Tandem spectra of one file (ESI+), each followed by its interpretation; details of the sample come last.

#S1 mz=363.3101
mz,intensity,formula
57.0703,84,C4H9+
69.0701,4,C5H9+
71.0857,69,C5H11+
83.0856,2,C6H11+
85.1012,51,C6H13+
89.0597,100,
97.1012,4,C7H13+
99.1167,5,C7H15+
107.0702,7,C4H11O3+
111.1167,3,C8H15+
113.1323,2,C8H17+
133.0858,41,
151.0963,6,C6H15O4+
177.1120,6,
195.1224,31,C8H19O5+
363.3100,7,precursor
Assignment: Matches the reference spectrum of 3,6,9,12-Tetraoxatetracosan-1-ol. Formula C20H42O5, ion [M+H]+, structure CCCCCCCCCCCCOCCOCCOCCOCCO. Chain isomers are possible. Eluted at 403 s.

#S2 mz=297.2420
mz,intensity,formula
67.0545,47,C5H7+
69.0701,41,C5H9+
81.0699,94,C6H9+
83.0855,32,C6H11+
93.0698,43,C7H9+
95.0854,100,C7H11+
105.0698,40,C8H9+
107.0854,42,C8H11+
109.1011,51,C8H13+
121.1010,45,C9H13+
131.0853,40,C10H11+
133.1010,36,C10H13+
143.0854,34,C11H11+
145.1010,71,C11H13+
173.0960,42,
181.1010,32,
195.1166,66,
209.1324,36,
251.1792,79,
269.1894,35,
279.1737,37,
279.2314,83,C18H31O2+
Assignment: The ion is C18H33O3+. Confidence 0.92. Eluted at 335 s.

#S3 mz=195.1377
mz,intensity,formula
67.0545,57,C5H7+
69.0701,15,C5H9+
79.0543,44,C6H7+
81.0336,20,C5H5O+
81.0699,100,C6H9+
83.0491,32,C5H7O+
91.0541,23,C7H7+
93.0698,84,C7H9+
95.0490,22,C6H7O+
95.0854,60,C7H11+
97.0647,25,C6H9O+
107.0854,37,C8H11+
117.0697,22,C9H9+
121.1010,18,C9H13+
131.0853,26,C10H11+
133.1009,27,C10H13+
135.1165,64,C10H15+
149.1322,31,C11H17+
159.1167,39,C12H15+
167.0699,15,
177.1271,30,C12H17O+
195.1376,54,precursor
Assignment: The ion is C12H19O2+. Confidence 1.00. Eluted at 338 s.

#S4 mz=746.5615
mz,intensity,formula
57.0703,43,C4H9+
69.0702,6,C5H9+
71.0858,42,C5H11+
73.0650,7,C4H9O+
83.0855,3,
85.1012,29,C6H13+
87.0441,12,C4H7O2+
89.0597,100,C4H9O2+
97.1011,4,
99.1167,4,
107.0703,2,
111.1168,4,
113.1323,3,
117.0909,9,C6H13O2+
125.1323,2,
131.0701,3,
133.0858,59,C6H13O3+
175.0964,2,
177.1119,16,C8H17O4+
221.1384,3,
Assignment: Likely formula C37H76O13 ([M+NH4]+, ion C37H80NO13+). Confidence 0.98. Eluted at 412 s.
Possible structures for C37H76O13 [M+NH4]+ (probability): CCCCCCCCCCCCCOCCOCCOCCOCCOCCOCCOCCOCCOCCOCCOCCOCCO: 0.30 | CC(C)CCCCCCCCCCOCCOCCOCCOCCOCCOCCOCCOCCOCCOCCOCCOCCO: 0.06 | none of these: 0.64

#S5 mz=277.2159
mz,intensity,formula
55.0547,10,C4H7+
67.0545,22,C5H7+
69.0701,13,C5H9+
79.0543,21,C6H7+
81.0699,29,C6H9+
83.0855,10,C6H11+
91.0541,11,C7H7+
93.0698,49,C7H9+
95.0490,8,C6H7O+
95.0854,23,C7H11+
105.0697,13,C8H9+
107.0853,33,C8H11+
109.1010,16,C8H13+
119.0853,15,C9H11+
121.1010,27,C9H13+
133.1009,17,C10H13+
135.1166,28,C10H15+
147.1165,15,C11H15+
149.1323,22,C11H17+
161.1324,12,C12H17+
259.2052,11,C18H27O+
277.2157,100,precursor
Assignment: The ion is C18H29O2+. Confidence 1.00. Eluted at 337 s.

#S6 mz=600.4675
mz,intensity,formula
57.0703,48,C4H9+
69.0702,5,C5H9+
71.0858,39,C5H11+
73.0650,6,C4H9O+
83.0856,4,C6H11+
85.1012,33,C6H13+
87.0440,7,C4H7O2+
89.0597,100,C4H9O2+
97.1011,5,C7H13+
99.1167,7,C7H15+
107.0702,2,C4H11O3+
111.1168,5,C8H15+
113.1324,2,C8H17+
117.0909,6,C6H13O2+
133.0858,57,C6H13O3+
177.1120,17,C8H17O4+
221.1380,3,C10H21O5+
301.2730,3,C18H37O3+
Assignment: Polidocanol, C30H62O10, [M+NH4]+, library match (level 2). SMILES CCCCCCCCCCCCOCCOCCOCCOCCOCCOCCOCCOCCOCCO Branching and double-bond position are not determined by this spectrum. Eluted at 397 s.

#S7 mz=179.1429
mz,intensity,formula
55.0547,16,C4H7+
67.0545,58,C5H7+
69.0702,13,C5H9+
79.0543,42,C6H7+
81.0336,12,C5H5O+
81.0700,72,C6H9+
83.0492,26,C5H7O+
83.0856,15,C6H11+
91.0542,38,C7H7+
93.0698,37,C7H9+
95.0491,11,C6H7O+
95.0855,65,C7H11+
97.0647,29,C6H9O+
105.0698,27,C8H9+
107.0854,12,C8H11+
109.1011,16,C8H13+
113.0960,10,C7H13O+
119.0854,35,C9H11+
133.1010,30,C10H13+
135.1167,10,C10H15+
161.1323,33,C12H17+
179.1428,100,precursor
Assignment: The ion is C12H19O+. Confidence 1.00. Eluted at 391 s.

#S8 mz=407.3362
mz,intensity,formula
57.0703,67,C4H9+
69.0703,5,C5H9+
71.0858,53,C5H11+
73.0651,2,C4H9O+
83.0857,3,C6H11+
85.1013,42,C6H13+
89.0597,100,
97.1012,5,C7H13+
99.1169,4,C7H15+
107.0702,3,
111.1168,4,C8H15+
113.1325,2,C8H17+
133.0858,54,
151.0964,4,C6H15O4+
177.1121,9,
195.1228,3,C8H19O5+
239.1489,13,C10H23O6+
407.3345,3,precursor
Assignment: Laureth-5, C22H46O6, [M+H]+, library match (level 2). SMILES CCCCCCCCCCCCOCCOCCOCCOCCOCCO The spectrum does not place double bonds or branches. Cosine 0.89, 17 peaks. Eluted at 402 s.

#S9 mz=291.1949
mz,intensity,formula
57.0703,34,C4H9+
67.0545,17,C5H7+
79.0542,13,C6H7+
81.0699,22,C6H9+
85.0648,39,C5H9O+
93.0698,23,C7H9+
95.0490,17,C6H7O+
95.0854,18,C7H11+
105.0697,12,C8H9+
107.0854,20,C8H11+
109.1012,24,C8H13+
119.0855,16,C9H11+
133.1013,14,C10H13+
137.0959,14,C9H13O+
145.1011,11,C11H13+
149.0959,13,C10H13O+
163.1115,16,C11H15O+
165.0909,15,C10H13O2+
207.1372,12,C13H19O2+
245.1904,18,
273.1845,27,C18H25O2+
291.1947,100,precursor
Assignment: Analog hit: FA 18:4 | [M+H]+ | delta +13.9793 | +O -H2. So [M+H]+ of C18H26O3. Treat the relationship as a lead only. Eluted at 337 s.

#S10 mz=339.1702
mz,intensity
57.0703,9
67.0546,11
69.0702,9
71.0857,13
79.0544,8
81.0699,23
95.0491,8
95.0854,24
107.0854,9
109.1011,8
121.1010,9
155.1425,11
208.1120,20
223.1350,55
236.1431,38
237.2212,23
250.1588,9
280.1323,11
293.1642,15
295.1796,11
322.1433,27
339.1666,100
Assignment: No confident match or formula. Eluted at 375 s.

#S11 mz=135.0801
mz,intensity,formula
79.0543,6,C6H7+
91.0541,14,C7H7+
93.0698,4,
105.0698,13,C8H9+
107.0854,100,C8H11+
109.0647,9,C7H9O+
119.0602,2,
135.0802,14,precursor
Assignment: The ion is C9H11O+. Class: Benzene and substituted derivatives. Confidence 1.00. Eluted at 335 s.

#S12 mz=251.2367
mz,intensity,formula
55.0547,12,C4H7+
57.0339,31,C3H5O+
57.0703,30,C4H9+
67.0545,38,C5H7+
69.0702,27,C5H9+
71.0858,27,C5H11+
79.0543,8,C6H7+
81.0700,57,C6H9+
83.0856,18,C6H11+
85.0648,8,C5H9O+
93.0698,13,C7H9+
95.0855,98,C7H11+
97.1011,15,C7H13+
107.0854,7,C8H11+
109.1011,42,C8H13+
121.1011,21,C9H13+
123.1167,7,C9H15+
135.1167,12,C10H15+
141.1273,15,C9H17O+
151.1480,11,C11H19+
169.1585,100,C11H21O+
251.2368,79,precursor
Assignment: The ion is C17H31O+. Confidence 1.00. Eluted at 413 s.

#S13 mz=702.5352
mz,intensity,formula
57.0703,44,C4H9+
69.0702,6,C5H9+
71.0858,45,C5H11+
73.0650,9,C4H9O+
83.0857,3,
85.1012,28,C6H13+
87.0441,10,C4H7O2+
89.0597,100,C4H9O2+
97.1011,3,
99.1168,4,
107.0703,3,
111.1168,4,
113.1324,3,
117.0909,8,C6H13O2+
125.1322,2,
127.1481,2,
131.0701,4,
133.0858,60,C6H13O3+
177.1120,16,C8H17O4+
221.1385,3,
Assignment: Likely formula C35H72O12 ([M+NH4]+, ion C35H76NO12+). Confidence 0.96. Eluted at 412 s.
Possible structures for C35H72O12 [M+NH4]+ (probability): CCCCCCCCCCCCCOCCOCCOCCOCCOCCOCCOCCOCCOCCOCCOCCO: 0.30 | CC(C)CCCCCCCCCCOCCOCCOCCOCCOCCOCCOCCOCCOCCOCCOCCO: 0.08 | none of these: 0.62

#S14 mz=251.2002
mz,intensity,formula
57.0703,25,C4H9+
67.0545,58,C5H7+
69.0701,18,C5H9+
71.0859,12,C5H11+
79.0545,16,C6H7+
81.0700,97,C6H9+
83.0855,14,C6H11+
93.0698,35,C7H9+
95.0855,100,C7H11+
99.0803,12,C6H11O+
107.0854,30,C8H11+
109.1011,61,C8H13+
121.1009,30,C9H13+
123.1166,27,C9H15+
133.1011,18,C10H13+
135.1166,24,C10H15+
145.1009,15,
149.1325,15,C11H17+
195.1012,27,
195.1171,24,
233.1895,15,C16H25O+
251.2012,43,precursor
Assignment: The ion is C16H27O2+. Confidence 1.00. Eluted at 338 s.

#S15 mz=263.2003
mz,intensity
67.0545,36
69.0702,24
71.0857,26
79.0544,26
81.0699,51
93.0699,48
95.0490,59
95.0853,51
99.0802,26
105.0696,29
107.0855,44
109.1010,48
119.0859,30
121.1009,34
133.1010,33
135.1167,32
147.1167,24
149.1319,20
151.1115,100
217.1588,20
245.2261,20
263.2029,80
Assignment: No annotation. Eluted at 341 s.

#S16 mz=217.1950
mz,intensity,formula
55.0547,5,C4H7+
57.0703,4,C4H9+
67.0545,8,C5H7+
79.0543,8,C6H7+
81.0700,17,C6H9+
91.0541,15,C7H7+
93.0698,13,C7H9+
95.0854,19,C7H11+
105.0697,18,C8H9+
107.0854,12,C8H11+
109.1011,16,C8H13+
119.0854,27,C9H11+
121.1010,20,C9H13+
123.1165,8,C9H15+
133.1010,37,C10H13+
135.1166,21,C10H15+
147.1166,30,C11H15+
159.1169,4,C12H15+
161.1322,30,C12H17+
175.1478,14,C13H19+
189.1637,6,C14H21+
217.1949,100,precursor
Assignment: The ion is C16H25+. Confidence 1.00. Eluted at 375 s.

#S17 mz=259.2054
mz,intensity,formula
71.0857,15,C5H11+
81.0699,18,C6H9+
91.0541,16,C7H7+
93.0698,15,C7H9+
95.0854,15,C7H11+
105.0698,39,C8H9+
117.0698,18,C9H9+
119.0854,21,C9H11+
131.0854,23,C10H11+
133.1009,20,C10H13+
143.0853,24,C11H11+
145.1010,31,C11H13+
147.1167,35,C11H15+
157.1010,18,C12H13+
159.1169,20,C12H15+
161.1324,40,C12H17+
171.1165,21,C13H15+
173.1323,27,C13H17+
185.1323,24,C14H17+
199.1479,21,C15H19+
241.1948,38,C18H25+
259.2052,100,precursor
Assignment: The ion is C18H27O+. Confidence 1.00. Eluted at 342 s.

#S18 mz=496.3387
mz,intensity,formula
60.0811,6,C3H10N+
86.0964,18,C5H12N+
104.1068,90,C5H14NO+
124.9997,6,C2H6O4P+
184.0731,100,C5H15NO4P+
313.2729,3,
478.3285,5,C24H49NO6P+
496.3395,11,precursor
Assignment: Fragments are those of a lysophosphatidylcholine. Mass fits LPC 16:0, C24H50NO7P, as [M+H]+. Eluted at 376 s.

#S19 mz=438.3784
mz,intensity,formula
57.0704,65,C4H9+
69.0702,5,C5H9+
71.0858,68,C5H11+
83.0856,3,
85.1012,44,C6H13+
89.0597,100,
97.1012,3,
99.1167,5,C7H15+
107.0700,3,
111.1166,4,
113.1325,5,C8H17+
125.1325,2,
127.1480,2,
133.0858,65,
151.0965,5,C6H15O4+
177.1120,12,
195.1227,3,
239.1488,37,C10H23O6+
421.3519,28,C23H49O6+
Assignment: Likely formula C23H48O6 ([M+NH4]+, ion C23H52NO6+). Confidence 0.99. Eluted at 419 s.
Possible structures for C23H48O6 [M+NH4]+ (probability): 2-[2-[2-[2-(2-tridecoxyethoxy)ethoxy]ethoxy]ethoxy]ethanol, CCCCCCCCCCCCCOCCOCCOCCOCCOCCO: 0.30 | none of these: 0.70

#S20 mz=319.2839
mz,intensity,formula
57.0703,93,C4H9+
67.0546,3,
69.0703,4,
71.0858,81,C5H11+
81.0700,5,
83.0855,3,
85.1012,54,C6H13+
89.0597,100,
93.0700,2,
95.0855,6,
97.1012,4,C7H13+
99.1169,6,C7H15+
107.0702,6,C4H11O3+
107.0854,2,
109.1014,5,
111.1167,3,
113.1325,2,
121.1011,3,
133.0859,19,
151.0964,41,C6H15O4+
301.2878,3,
Assignment: [M+H]+, C18H38O4, CCCCCCCCCCCCOCCOCCOCCO, Triethylene Glycol Monododecyl Ether [level 2] Chain isomers are possible. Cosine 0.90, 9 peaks. Eluted at 405 s.

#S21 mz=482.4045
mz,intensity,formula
57.0703,59,C4H9+
69.0701,5,C5H9+
71.0858,57,C5H11+
73.0651,3,
83.0857,3,
85.1012,37,C6H13+
87.0441,2,
89.0597,100,
97.1011,4,
99.1168,6,C7H15+
111.1166,4,C8H15+
113.1326,4,
117.0911,2,
125.1323,3,
127.1481,2,
133.0858,62,
177.1120,20,
195.1221,3,
221.1382,2,
239.1484,3,
283.1747,25,C12H27O7+
465.3780,15,C25H53O7+
Assignment: Likely formula C25H52O7 ([M+NH4]+, ion C25H56NO7+). Class: Organooxygen compounds. Confidence 0.92. Eluted at 418 s.
Possible structures for C25H52O7 [M+NH4]+ (probability): CCCCCCCCCCCCCOCCOCCOCCOCCOCCOCCO: 0.30 | CC(C)CCCCCCCCCCOCCOCCOCCOCCOCCOCCO: 0.10 | none of these: 0.60

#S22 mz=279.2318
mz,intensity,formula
67.0545,64,C5H7+
69.0701,20,C5H9+
81.0699,100,C6H9+
93.0698,33,C7H9+
95.0854,90,C7H11+
107.0854,28,C8H11+
109.1010,42,C8H13+
121.1010,26,C9H13+
123.0803,20,C8H11O+
123.1166,22,C9H15+
131.0852,20,C10H11+
135.1165,24,C10H15+
149.0959,18,C10H13O+
155.0853,28,
157.1009,21,
181.1006,22,
195.1162,20,
209.1317,18,
237.1272,21,
251.1789,31,
261.1629,25,
279.2305,72,precursor
Assignment: The ion is C18H31O2+. Confidence 1.00. Eluted at 331 s.

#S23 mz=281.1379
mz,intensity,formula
55.0547,5,C4H7+
57.0339,20,C3H5O+
61.0288,12,C2H5O2+
69.0338,40,C4H5O+
71.0493,4,C4H7O+
81.0336,7,C5H5O+
81.0699,6,C6H9+
83.0492,15,C5H7O+
85.0285,15,C4H5O2+
91.0389,11,C3H7O3+
91.0542,4,
93.0697,3,
95.0854,6,C7H11+
99.0441,5,C5H7O2+
107.0854,56,C8H11+
111.0440,12,C6H7O2+
119.0854,13,C9H11+
121.1008,4,
129.0544,10,C6H9O3+
135.0803,100,C9H11O+
147.0651,7,C6H11O4+
263.2025,7,
Assignment: The ion is C15H21O5+. Confidence 1.00. Eluted at 335 s.
Possible structures for C15H22O6 [M+H-H2O]+ (probability): Cc1ccc(C2OC(CO)C(O)C(C(O)CO)O2)cc1C: 0.27 | Cc1ccc(C2OCC(O)C(C(O)C(O)CO)O2)cc1C: 0.09 | Cc1ccc(C2OCC(O)C(C(O)C(O)CO)O2)c(C)c1: 0.07 | none of these: 0.57

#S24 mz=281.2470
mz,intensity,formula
55.0547,41,C4H7+
57.0703,73,C4H9+
67.0545,56,C5H7+
69.0701,90,C5H9+
71.0858,48,C5H11+
81.0700,100,C6H9+
83.0855,80,C6H11+
85.1011,25,C6H13+
93.0699,30,C7H9+
95.0854,96,C7H11+
97.1011,75,C7H13+
105.0698,26,C8H9+
107.0853,41,C8H11+
109.1011,75,C8H13+
111.1168,25,C8H15+
119.0853,32,C9H11+
121.1010,33,C9H13+
123.1166,30,C9H15+
133.0646,73,
133.1009,36,C10H13+
135.1165,22,C10H15+
147.1166,29,C11H15+
Assignment: The ion is C18H33O2+. Class: Fatty Acyls. Confidence 1.00. Eluted at 353 s.

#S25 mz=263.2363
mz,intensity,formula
57.0703,23,C4H9+
67.0545,37,C5H7+
69.0701,19,C5H9+
79.0544,16,C6H7+
81.0699,71,C6H9+
91.0541,16,C7H7+
93.0698,31,C7H9+
95.0854,68,C7H11+
105.0697,18,C8H9+
107.0854,31,C8H11+
109.1010,54,C8H13+
119.0854,25,C9H11+
121.1009,29,C9H13+
123.1166,24,C9H15+
133.1009,33,C10H13+
135.1166,22,C10H15+
147.1166,27,C11H15+
149.1324,18,C11H17+
161.1322,26,C12H17+
175.1478,18,C13H19+
245.2260,69,C18H29+
263.2365,100,precursor
Assignment: The ion is C18H31O+. Class: Fatty Acyls. Confidence 1.00. Eluted at 352 s.

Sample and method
Source given for the study: environmental samples
MS platform: Q Exactive
Method: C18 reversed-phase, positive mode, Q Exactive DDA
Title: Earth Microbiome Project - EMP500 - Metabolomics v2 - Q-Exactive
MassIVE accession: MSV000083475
